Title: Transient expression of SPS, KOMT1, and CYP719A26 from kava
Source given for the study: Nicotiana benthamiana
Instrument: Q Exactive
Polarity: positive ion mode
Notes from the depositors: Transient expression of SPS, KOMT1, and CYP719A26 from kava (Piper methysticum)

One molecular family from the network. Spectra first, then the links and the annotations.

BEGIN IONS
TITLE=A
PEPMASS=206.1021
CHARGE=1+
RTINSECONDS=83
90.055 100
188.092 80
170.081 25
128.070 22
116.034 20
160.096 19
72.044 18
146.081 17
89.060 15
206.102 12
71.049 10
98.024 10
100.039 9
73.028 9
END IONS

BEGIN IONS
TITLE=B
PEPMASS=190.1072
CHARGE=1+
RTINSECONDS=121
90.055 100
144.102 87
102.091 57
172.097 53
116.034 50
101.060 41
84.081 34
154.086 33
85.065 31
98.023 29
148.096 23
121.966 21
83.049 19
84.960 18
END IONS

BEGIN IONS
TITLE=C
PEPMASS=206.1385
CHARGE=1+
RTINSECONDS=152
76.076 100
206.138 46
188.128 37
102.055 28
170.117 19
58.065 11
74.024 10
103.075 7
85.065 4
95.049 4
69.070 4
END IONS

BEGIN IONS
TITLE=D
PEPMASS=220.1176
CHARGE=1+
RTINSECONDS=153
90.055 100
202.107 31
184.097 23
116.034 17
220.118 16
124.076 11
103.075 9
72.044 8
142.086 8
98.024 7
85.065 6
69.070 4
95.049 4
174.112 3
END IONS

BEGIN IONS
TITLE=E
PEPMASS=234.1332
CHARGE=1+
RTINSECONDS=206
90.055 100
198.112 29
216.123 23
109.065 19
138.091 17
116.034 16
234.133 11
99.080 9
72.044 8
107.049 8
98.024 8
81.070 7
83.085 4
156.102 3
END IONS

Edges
D - C: 13.979 (+O -H2)
D - A: 14.016 (+CH2)
E - D: 14.016 (+CH2)
A - B: 15.995 (+O)

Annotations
C: Putatively Dexpanthenol (C9H19NO4, [M+H]+): CC(C)(CO)C(O)C(=O)NCCCO
D: Level 2: pantothenic acid | C9H17NO5 | [M+H]+ | CC(C)(CO)C(O)C(=O)NCCC(=O)O Isomers are not excluded.
A: C8H16NO5+; most likely C8H15NO5 as [M+H]+. No structure assigned. Class: Carboxylic acids and derivatives.
E: C10H20NO5+; most likely C10H19NO5 as [M+H]+. No structure assigned. Confidence 0.99.
B: Ion formula C8H16NO4+; adduct and structure open. Confidence 1.00.
